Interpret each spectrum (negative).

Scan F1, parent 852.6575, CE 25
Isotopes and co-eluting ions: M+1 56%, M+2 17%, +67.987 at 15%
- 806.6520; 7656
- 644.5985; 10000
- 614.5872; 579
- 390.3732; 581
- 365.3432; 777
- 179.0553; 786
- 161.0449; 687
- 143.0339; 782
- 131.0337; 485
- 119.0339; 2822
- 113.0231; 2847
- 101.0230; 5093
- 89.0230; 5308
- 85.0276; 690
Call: Composition C49H90NO10-; not identified further. Likely class: Sphingolipids. Elutes at 11.0 min.
Peak assignments: 161.0449: C6H9O5-; 179.0553: C6H11O6-; 365.3432: C24H45O2-; 390.3732: C26H48NO-; 614.5872: C41H76NO2-; 644.5985: C42H78NO3-; 806.6520: C48H88NO8- (loss of CH2O2)

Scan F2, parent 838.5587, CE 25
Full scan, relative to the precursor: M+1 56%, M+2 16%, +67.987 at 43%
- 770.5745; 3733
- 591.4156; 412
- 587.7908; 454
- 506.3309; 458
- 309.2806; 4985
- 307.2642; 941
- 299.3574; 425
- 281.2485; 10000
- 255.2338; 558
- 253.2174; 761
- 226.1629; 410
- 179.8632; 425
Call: Lipid PE 38:2 (C43H82NO8P, [M-H+HCOONa]-); chains and positions are not fixed. Another ion of the same compound would help confirm this. Elutes at 11.0 min.
Peak assignments: 253.2174: C16H29O2-; 255.2338: C16H31O2-; 281.2485: C18H33O2-; 307.2642: C20H35O2-; 309.2806: C20H37O2-; 591.4156: C33H61NaO5P-

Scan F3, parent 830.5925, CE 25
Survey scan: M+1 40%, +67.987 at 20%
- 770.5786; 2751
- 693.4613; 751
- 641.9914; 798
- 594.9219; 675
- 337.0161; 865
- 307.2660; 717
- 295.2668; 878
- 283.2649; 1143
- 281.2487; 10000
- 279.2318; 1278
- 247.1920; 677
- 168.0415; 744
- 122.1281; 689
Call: C45H85NO10P-; most likely C44H84NO8P as [M+HCOO]-. No structure assigned. Likely class: Glycerophospholipids. Elutes at 11.1 min.
Peak assignments: 247.1920: C13H27O4-; 281.2487: C18H33O2-; 283.2649: C18H35O2-

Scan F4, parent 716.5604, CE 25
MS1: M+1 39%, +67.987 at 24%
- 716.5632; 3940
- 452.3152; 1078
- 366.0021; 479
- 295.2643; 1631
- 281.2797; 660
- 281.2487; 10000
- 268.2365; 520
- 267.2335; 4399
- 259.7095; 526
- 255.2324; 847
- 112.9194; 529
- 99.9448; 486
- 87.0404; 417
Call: Composition C40H79NO7P-; not identified further. Elutes at 11.1 min.
Peak assignments: 255.2324: C16H31O2-; 267.2335: C17H31O2-; 281.2487: C18H33O2-; 295.2643: C19H35O2-; 452.3152: C22H47NO6P-; 716.5632: C40H79NO7P- precursor

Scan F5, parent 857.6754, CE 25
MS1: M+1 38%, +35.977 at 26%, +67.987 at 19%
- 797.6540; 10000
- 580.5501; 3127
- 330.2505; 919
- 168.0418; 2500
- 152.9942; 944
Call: Lipid: SM 42:2;O2 (C47H93N2O6P, [M+HCOO]-). Elutes at 11.2 min.
Peak assignments: 168.0418: C8H8O4-•; 797.6540: C46H90N2O6P- (loss of C2H4O2)

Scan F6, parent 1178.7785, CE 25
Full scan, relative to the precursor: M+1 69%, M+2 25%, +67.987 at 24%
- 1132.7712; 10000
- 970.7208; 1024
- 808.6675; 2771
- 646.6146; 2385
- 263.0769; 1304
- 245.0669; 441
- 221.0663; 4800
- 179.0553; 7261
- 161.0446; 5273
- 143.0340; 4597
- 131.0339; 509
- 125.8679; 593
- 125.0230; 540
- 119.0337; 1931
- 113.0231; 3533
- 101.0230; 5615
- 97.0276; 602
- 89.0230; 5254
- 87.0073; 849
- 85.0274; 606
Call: Composition C61H112NO20-; not identified further. Likely class: Sphingolipids. Elutes at 11.2 min.
Peak assignments: 143.0340: C6H7O4-; 161.0446: C6H9O5-; 179.0553: C6H11O6-; 221.0663: C8H13O7-; 245.0669: C10H13O7-; 263.0769: C10H15O8-; 808.6675: C48H90NO8-; 970.7208: C54H100NO13-; 1132.7712: C60H110NO18- (loss of CH2O2)

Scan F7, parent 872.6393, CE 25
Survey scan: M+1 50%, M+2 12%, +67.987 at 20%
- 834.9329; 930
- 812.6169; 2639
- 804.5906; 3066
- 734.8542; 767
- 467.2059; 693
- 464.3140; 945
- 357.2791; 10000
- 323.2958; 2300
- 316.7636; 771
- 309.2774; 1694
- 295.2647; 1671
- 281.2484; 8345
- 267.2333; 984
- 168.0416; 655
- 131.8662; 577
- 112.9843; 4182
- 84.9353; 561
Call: Level 3: PC 18:1_21:1 | C47H90NO8P | [M+HCOO]-. Elutes at 11.2 min.
Peak assignments: 267.2333: C17H31O2-; 281.2484: C18H33O2-; 295.2647: C19H35O2-; 323.2958: C21H39O2-; 357.2791: C24H37O2-; 464.3140: C23H47NO6P-; 467.2059: C20H36O10P-; 804.5906: C47H83NO7P- (loss of CH8O3); 812.6169: C46H87NO8P- (loss of C2H4O2)

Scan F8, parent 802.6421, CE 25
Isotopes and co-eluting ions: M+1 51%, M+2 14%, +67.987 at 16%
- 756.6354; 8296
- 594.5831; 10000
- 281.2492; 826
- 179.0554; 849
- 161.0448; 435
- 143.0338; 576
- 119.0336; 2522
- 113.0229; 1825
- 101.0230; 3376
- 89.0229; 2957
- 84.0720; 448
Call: Composition C45H88NO10-; not identified further. Likely class: Sphingolipids. Elutes at 11.3 min.
Peak assignments: 161.0448: C6H9O5-; 179.0554: C6H11O6-; 281.2492: C18H33O2-; 594.5831: C38H76NO3-; 756.6354: C44H86NO8- (loss of CH2O2)

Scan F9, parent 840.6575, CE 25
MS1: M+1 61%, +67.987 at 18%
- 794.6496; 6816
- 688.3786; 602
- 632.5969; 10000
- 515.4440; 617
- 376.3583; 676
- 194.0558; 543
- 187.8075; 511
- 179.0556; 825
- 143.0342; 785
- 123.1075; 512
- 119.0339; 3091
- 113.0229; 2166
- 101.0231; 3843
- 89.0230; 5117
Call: Composition C48H90NO10-; not identified further. Elutes at 11.4 min.
Peak assignments: 143.0342: C6H7O4-; 179.0556: C6H11O6-; 376.3583: C25H46NO-; 632.5969: C41H78NO3-; 794.6496: C47H88NO8- (loss of CH2O2)

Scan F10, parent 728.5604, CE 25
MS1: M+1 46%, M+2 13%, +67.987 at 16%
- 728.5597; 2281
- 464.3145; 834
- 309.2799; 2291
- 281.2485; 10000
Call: Composition C41H79NO7P-; not identified further. Likely class: Glycerophospholipids. Elutes at 11.5 min.
Peak assignments: 281.2485: C18H33O2-; 309.2799: C20H37O2-; 464.3145: C23H47NO6P-; 728.5597: C41H79NO7P- precursor

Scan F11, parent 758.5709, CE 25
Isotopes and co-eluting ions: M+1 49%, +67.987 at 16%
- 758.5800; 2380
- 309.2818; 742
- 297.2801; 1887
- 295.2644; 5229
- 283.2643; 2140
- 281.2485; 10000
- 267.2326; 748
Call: C42H81NO8P-; most likely C42H82NO8P as [M-H]-. No structure assigned. Elutes at 11.5 min.
Peak assignments: 267.2326: C17H31O2-; 281.2485: C18H33O2-; 283.2643: C18H35O2-; 295.2644: C19H35O2-; 297.2801: C19H37O2-

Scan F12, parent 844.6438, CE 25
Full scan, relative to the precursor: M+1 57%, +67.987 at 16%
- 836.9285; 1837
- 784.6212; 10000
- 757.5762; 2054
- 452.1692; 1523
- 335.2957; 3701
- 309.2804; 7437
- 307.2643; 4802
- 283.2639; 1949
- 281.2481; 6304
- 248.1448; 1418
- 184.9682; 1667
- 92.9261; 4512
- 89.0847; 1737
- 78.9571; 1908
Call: Composition C47H91NO9P-; not identified further. Likely class: Glycerophospholipids. Elutes at 11.5 min.
Peak assignments: 248.1448: C18H18N-; 281.2481: C18H33O2-; 283.2639: C18H35O2-; 307.2643: C20H35O2-; 309.2804: C20H37O2-; 335.2957: C22H39O2-; 757.5762: C43H82O8P- (loss of C4H9NO); 784.6212: C45H87NO7P- (loss of C2H4O2)

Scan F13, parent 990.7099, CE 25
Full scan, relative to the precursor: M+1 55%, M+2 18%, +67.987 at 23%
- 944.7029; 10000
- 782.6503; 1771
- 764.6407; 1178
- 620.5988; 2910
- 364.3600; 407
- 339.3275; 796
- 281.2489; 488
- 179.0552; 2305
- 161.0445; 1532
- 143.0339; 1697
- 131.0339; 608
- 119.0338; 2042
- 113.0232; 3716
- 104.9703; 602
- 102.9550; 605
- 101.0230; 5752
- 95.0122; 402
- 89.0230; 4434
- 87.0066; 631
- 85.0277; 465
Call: Composition C53H100NO15-; not identified further. Likely class: Sphingolipids. Elutes at 11.5 min.
Peak assignments: 161.0445: C6H9O5-; 179.0552: C6H11O6-; 281.2489: C18H33O2-; 339.3275: C22H43O2-; 620.5988: C40H78NO3-; 764.6407: C46H86NO7-; 782.6503: C46H88NO8-; 944.7029: C52H98NO13- (loss of CH2O2)

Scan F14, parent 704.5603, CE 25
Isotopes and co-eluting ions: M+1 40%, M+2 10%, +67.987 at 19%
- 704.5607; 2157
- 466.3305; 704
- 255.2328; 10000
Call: Composition C39H79NO7P-; not identified further. Likely class: Glycerophospholipids. Elutes at 11.7 min.
Peak assignments: 255.2328: C16H31O2-; 466.3305: C23H49NO6P-; 704.5607: C39H79NO7P- precursor

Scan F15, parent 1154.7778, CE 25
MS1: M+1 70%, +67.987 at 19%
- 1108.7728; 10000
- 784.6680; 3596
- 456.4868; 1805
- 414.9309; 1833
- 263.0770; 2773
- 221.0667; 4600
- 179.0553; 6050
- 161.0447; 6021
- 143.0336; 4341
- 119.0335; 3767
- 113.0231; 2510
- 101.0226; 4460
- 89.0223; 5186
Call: Composition C59H112NO20-; not identified further. Likely class: Sphingolipids. Elutes at 11.7 min.
Peak assignments: 161.0447: C6H9O5-; 179.0553: C6H11O6-; 221.0667: C8H13O7-; 263.0770: C10H15O8-; 784.6680: C46H90NO8-; 1108.7728: C58H110NO18- (loss of CH2O2)

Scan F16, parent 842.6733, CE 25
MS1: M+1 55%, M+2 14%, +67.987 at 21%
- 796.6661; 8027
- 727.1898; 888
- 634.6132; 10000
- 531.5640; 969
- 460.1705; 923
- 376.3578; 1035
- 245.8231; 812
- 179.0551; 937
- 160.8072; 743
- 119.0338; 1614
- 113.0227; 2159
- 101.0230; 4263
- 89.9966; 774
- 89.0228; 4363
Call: Composition C48H92NO10-; not identified further. Elutes at 11.8 min.
Peak assignments: 179.0551: C6H11O6-; 376.3578: C25H46NO-; 634.6132: C41H80NO3-; 796.6661: C47H90NO8- (loss of CH2O2)

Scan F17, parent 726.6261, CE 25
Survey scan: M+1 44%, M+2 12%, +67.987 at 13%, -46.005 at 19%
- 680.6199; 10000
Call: Composition C43H84NO7-; not identified further. Likely class: Sphingolipids. Elutes at 11.8 min.
Peak assignments: 680.6199: C42H82NO5- (loss of CH2O2)

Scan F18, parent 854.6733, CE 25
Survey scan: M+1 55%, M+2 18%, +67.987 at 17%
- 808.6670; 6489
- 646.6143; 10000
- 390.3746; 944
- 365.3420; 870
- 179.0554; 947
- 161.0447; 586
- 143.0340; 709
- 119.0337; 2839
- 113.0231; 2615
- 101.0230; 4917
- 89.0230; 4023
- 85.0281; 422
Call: Composition C49H92NO10-; not identified further. Elutes at 11.9 min.
Peak assignments: 143.0340: C6H7O4-; 161.0447: C6H9O5-; 179.0554: C6H11O6-; 365.3420: C24H45O2-; 390.3746: C26H48NO-; 646.6143: C42H80NO3-; 808.6670: C48H90NO8- (loss of CH2O2)

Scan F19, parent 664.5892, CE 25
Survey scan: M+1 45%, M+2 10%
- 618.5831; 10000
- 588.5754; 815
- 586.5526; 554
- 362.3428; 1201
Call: Composition C41H78NO5-; not identified further. Likely class: Sphingolipids. Elutes at 11.9 min.
Peak assignments: 362.3428: C24H44NO-; 618.5831: C40H76NO3- (loss of CH2O2)

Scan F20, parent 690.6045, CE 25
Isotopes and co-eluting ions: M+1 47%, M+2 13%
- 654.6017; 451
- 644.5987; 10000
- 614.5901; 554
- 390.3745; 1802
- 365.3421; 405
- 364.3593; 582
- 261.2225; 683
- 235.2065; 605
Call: Composition C43H80NO5-; not identified further. Elutes at 12.0 min.
Peak assignments: 235.2065: C16H27O-; 261.2225: C18H29O-; 364.3593: C24H46NO-; 365.3421: C24H45O2-; 390.3745: C26H48NO-; 644.5987: C42H78NO3- (loss of CH2O2)

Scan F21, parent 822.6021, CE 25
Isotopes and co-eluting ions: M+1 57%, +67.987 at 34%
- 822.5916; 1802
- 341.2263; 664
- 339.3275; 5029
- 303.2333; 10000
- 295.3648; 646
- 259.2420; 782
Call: C47H85NO8P-; most likely C47H86NO8P as [M-H]-. No structure assigned. Likely class: Glycerophospholipids. Elutes at 12.1 min.
Peak assignments: 303.2333: C20H31O2-; 339.3275: C22H43O2-

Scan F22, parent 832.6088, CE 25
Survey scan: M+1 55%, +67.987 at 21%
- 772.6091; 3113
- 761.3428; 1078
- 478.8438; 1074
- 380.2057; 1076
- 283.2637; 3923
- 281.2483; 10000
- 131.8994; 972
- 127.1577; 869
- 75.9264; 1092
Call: C45H87NO10P-; most likely C44H86NO8P as [M+HCOO]-. No structure assigned. Likely class: Glycerophospholipids. Elutes at 12.2 min.
Peak assignments: 281.2483: C18H33O2-; 283.2637: C18H35O2-

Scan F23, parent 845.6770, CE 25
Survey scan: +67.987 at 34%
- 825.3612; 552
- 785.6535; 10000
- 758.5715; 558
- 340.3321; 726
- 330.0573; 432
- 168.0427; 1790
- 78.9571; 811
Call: sphingomyelin; SM 41:1;O2; C46H93N2O6P; [M+HCOO]-. Elutes at 12.3 min.
Peak assignments: 168.0427: C4H11NO4P-; 758.5715: C42H81NO8P- (loss of C5H13N); 785.6535: C45H90N2O6P- (loss of C2H4O2)

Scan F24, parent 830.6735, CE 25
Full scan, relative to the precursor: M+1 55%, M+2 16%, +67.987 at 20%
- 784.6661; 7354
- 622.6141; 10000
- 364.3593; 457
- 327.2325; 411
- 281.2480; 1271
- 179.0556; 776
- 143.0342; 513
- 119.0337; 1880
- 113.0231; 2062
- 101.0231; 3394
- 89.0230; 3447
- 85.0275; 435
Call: Composition C47H92NO10-; not identified further. Likely class: Sphingolipids. Elutes at 12.3 min.
Peak assignments: 143.0342: C6H7O4-; 179.0556: C6H11O6-; 281.2480: C18H33O2-; 327.2325: C22H31O2-; 364.3593: C24H46NO-; 622.6141: C40H80NO3-; 784.6661: C46H90NO8- (loss of CH2O2)

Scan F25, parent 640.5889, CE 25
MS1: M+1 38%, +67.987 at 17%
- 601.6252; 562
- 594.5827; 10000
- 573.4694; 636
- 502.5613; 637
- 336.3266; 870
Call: Composition C39H78NO5-; not identified further. Likely class: Sphingolipids. Elutes at 12.3 min.
Peak assignments: 336.3266: C22H42NO-; 594.5827: C38H76NO3- (loss of CH2O2)

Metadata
Mass spectrometer: Thermo Q Exactive Orbitrap
Run type: pooled QC
Method: negative ion mode
This injection: material: Renal cancer cells (RCC4); sample source: Renal cancer cells (RCC4) Factor Value[Ion; chromatography: Reversed phase; ACQUITY UPLC CSH C18 (150 x 2.1mm,1.7um)
Title: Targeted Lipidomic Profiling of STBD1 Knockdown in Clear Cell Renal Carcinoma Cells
